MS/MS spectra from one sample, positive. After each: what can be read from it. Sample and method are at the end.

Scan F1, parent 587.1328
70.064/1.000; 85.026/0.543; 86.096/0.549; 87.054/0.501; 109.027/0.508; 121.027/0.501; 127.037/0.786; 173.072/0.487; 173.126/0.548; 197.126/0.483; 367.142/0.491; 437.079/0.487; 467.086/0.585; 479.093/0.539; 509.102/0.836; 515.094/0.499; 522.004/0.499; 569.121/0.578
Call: Ion C31H17F2N8O3+; neutral C31H16F2N8O3, RDBE 27; structure open. Retention time: 1261 s.
Fragment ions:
  109.027 C6H5O2+
  121.027 C7H5O2+
  127.037 C4H5N3O2+•
  569.121 C31H15F2N8O2+ (loss of H2O)

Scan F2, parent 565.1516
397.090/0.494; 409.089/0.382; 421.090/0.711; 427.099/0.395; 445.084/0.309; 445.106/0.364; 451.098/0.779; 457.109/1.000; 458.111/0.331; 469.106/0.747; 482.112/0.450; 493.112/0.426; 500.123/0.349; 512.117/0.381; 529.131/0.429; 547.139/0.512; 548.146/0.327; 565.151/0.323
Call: Likely formula C26H28O14 ([M+H]+, ion C26H29O14+). Class: Flavonoids. Retention time: 1263 s.
Chance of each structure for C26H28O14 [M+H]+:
  Schaftoside, O=c1cc(-c2ccc(O)cc2)oc2c(C3OCC(O)C(O)C3O)c(O)c(C3OC(CO)C(O)C(O)C3O)c(O)c12: 12%
  Isoschaftoside, O=c1cc(-c2ccc(O)cc2)oc2c(C3OC(CO)C(O)C(O)C3O)c(O)c(C3OCC(O)C(O)C3O)c(O)c12: 10%
  not listed: 78%
Fragment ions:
  397.090 C21H17O8+
  421.090 C23H17O8+
  427.099 C22H19O9+
  445.106 C22H21O10+
  451.098 C24H19O9+
  457.109 C23H21O10+
  469.106 C24H21O10+ (loss of C2H8O4)
  493.112 C26H21O10+ (loss of H8O4)
  529.131 C26H25O12+ (loss of 2 H2O)
  547.139 C26H27O13+ (loss of H2O)
  548.146 C26H28O13+•
  565.151 C26H29O14+ precursor

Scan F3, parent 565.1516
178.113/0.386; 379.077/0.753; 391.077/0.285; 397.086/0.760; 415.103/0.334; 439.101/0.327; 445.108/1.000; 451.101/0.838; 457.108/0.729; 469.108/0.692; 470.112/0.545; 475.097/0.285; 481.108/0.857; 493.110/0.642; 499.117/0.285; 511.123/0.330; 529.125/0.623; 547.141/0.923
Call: [M+H]+ of C26H28O14. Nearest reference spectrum Schaftoside, O=c1cc(-c2ccc(O)cc2)oc2c(C3OCC(O)C(O)C3O)c(O)c(C3OC(CO)C(O)C(O)C3O)c(O)c12; the fit is partial, so an isomer is as likely. Retention time: 1268 s.
Fragment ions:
  415.103 C14H23O14+
  439.101 C23H19O9+
  445.108 C22H21O10+
  451.101 C24H19O9+
  457.108 C23H21O10+
  469.108 C24H21O10+ (loss of C2H8O4)
  481.108 C25H21O10+ (loss of CH8O4)
  493.110 C26H21O10+ (loss of H8O4)
  547.141 C26H27O13+ (loss of H2O)

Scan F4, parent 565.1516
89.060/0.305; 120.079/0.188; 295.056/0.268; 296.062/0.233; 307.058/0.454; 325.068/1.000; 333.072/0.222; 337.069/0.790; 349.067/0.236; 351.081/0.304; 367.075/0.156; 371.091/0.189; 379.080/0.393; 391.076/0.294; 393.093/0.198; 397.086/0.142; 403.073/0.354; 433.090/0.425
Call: Schaftoside, O=c1cc(-c2ccc(O)cc2)oc2c(C3OCC(O)C(O)C3O)c(O)c(C3OC(CO)C(O)C(O)C3O)c(O)c12 or a close isomer (C26H28O14, [M+H]+). Retention time: 1268 s.
Chance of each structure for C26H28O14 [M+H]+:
  Schaftoside, O=c1cc(-c2ccc(O)cc2)oc2c(C3OCC(O)C(O)C3O)c(O)c(C3OC(CO)C(O)C(O)C3O)c(O)c12: 45%
  Isoschaftoside, O=c1cc(-c2ccc(O)cc2)oc2c(C3OC(CO)C(O)C(O)C3O)c(O)c(C3OCC(O)C(O)C3O)c(O)c12: 30%
  Apigenin 6-C-glucoside 8-C-arabinoside, O=c1cc(-c2ccc(O)cc2)oc2c(C3OC(CO)C(O)C3O)c(O)c(C3OC(CO)C(O)C(O)C3O)c(O)c12: 6%
  O=c1cc(-c2ccc(O)cc2)oc2c(C3OC(CO)C(O)C(O)C3O)c(O)c(C3OC(CO)C(O)C3O)c(O)c12: 5%
  O=c1c(C2OCC(O)C(O)C2O)c(-c2ccc(O)cc2)oc2cc(O)c(C3OC(CO)C(O)C(O)C3O)c(O)c12: 4%
  not listed: 10%
Fragment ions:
  89.060 C4H9O2+
  295.056 C17H11O5+
  307.058 C18H11O5+
  325.068 C18H13O6+
  337.069 C19H13O6+
  351.081 C20H15O6+
  397.086 C21H17O8+
  433.090 C24H17O8+

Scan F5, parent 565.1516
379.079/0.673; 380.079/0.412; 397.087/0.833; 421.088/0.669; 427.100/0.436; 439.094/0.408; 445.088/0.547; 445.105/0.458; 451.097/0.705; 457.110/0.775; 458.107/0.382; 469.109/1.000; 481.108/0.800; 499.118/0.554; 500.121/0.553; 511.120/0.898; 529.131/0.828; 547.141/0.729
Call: Isoschaftoside, O=c1cc(-c2ccc(O)cc2)oc2c(C3OC(CO)C(O)C(O)C3O)c(O)c(C3OCC(O)C(O)C3O)c(O)c12 or a close isomer (C26H28O14, [M+H]+). Retention time: 1272 s.
Fragment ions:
  397.087 C21H17O8+
  421.088 C23H17O8+
  427.100 C22H19O9+
  445.088 C25H17O8+
  451.097 C24H19O9+
  457.110 C23H21O10+
  469.109 C24H21O10+ (loss of C2H8O4)
  481.108 C25H21O10+ (loss of CH8O4)
  499.118 C25H23O11+ (loss of CH6O3)
  511.120 C26H23O11+ (loss of 3 H2O)
  529.131 C26H25O12+ (loss of 2 H2O)
  547.141 C26H27O13+ (loss of H2O)

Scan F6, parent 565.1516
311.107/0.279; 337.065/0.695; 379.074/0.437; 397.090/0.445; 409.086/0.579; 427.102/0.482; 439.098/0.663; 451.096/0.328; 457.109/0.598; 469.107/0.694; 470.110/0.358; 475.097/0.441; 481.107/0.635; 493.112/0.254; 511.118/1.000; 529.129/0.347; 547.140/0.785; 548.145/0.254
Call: Schaftoside, O=c1cc(-c2ccc(O)cc2)oc2c(C3OCC(O)C(O)C3O)c(O)c(C3OC(CO)C(O)C(O)C3O)c(O)c12 or a close isomer (C26H28O14, [M+H]+). Retention time: 1276 s.
Chance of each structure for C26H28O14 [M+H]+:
  Schaftoside, O=c1cc(-c2ccc(O)cc2)oc2c(C3OCC(O)C(O)C3O)c(O)c(C3OC(CO)C(O)C(O)C3O)c(O)c12: 45%
  Isoschaftoside, O=c1cc(-c2ccc(O)cc2)oc2c(C3OC(CO)C(O)C(O)C3O)c(O)c(C3OCC(O)C(O)C3O)c(O)c12: 24%
  Apigenin 6-C-glucoside 8-C-arabinoside, O=c1cc(-c2ccc(O)cc2)oc2c(C3OC(CO)C(O)C3O)c(O)c(C3OC(CO)C(O)C(O)C3O)c(O)c12: 10%
  O=c1c(C2OCC(O)C(O)C2O)c(-c2ccc(O)cc2)oc2cc(O)c(C3OC(CO)C(O)C(O)C3O)c(O)c12: 7%
  O=c1c(C2OCC(O)C(O)C2O)c(-c2ccc(O)cc2)oc2c(C3OC(CO)C(O)C(O)C3O)c(O)cc(O)c12: 3%
  not listed: 11%
Fragment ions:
  397.090 C21H17O8+
  427.102 C22H19O9+
  439.098 C23H19O9+
  451.096 C24H19O9+
  457.109 C23H21O10+
  469.107 C24H21O10+ (loss of C2H8O4)
  475.097 C26H19O9+ (loss of H10O5)
  481.107 C25H21O10+ (loss of CH8O4)
  493.112 C26H21O10+ (loss of H8O4)
  511.118 C26H23O11+ (loss of 3 H2O)
  529.129 C26H25O12+ (loss of 2 H2O)
  547.140 C26H27O13+ (loss of H2O)

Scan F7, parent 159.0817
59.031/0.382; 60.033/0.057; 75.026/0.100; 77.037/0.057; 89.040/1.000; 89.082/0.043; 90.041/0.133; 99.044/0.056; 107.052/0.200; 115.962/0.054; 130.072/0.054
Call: Unassigned. Retention time: 1370 s.

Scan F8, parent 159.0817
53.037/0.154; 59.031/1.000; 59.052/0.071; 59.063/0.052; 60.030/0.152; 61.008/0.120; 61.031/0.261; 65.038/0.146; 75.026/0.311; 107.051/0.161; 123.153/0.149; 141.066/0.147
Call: Not annotated. Retention time: 1400 s.

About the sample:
Organism or sample type: Brachypodium distachyon and Pseudomonas fluorescens
Instrument: 6520 Quadrupole Time-of-Flight LC/MS
Preparation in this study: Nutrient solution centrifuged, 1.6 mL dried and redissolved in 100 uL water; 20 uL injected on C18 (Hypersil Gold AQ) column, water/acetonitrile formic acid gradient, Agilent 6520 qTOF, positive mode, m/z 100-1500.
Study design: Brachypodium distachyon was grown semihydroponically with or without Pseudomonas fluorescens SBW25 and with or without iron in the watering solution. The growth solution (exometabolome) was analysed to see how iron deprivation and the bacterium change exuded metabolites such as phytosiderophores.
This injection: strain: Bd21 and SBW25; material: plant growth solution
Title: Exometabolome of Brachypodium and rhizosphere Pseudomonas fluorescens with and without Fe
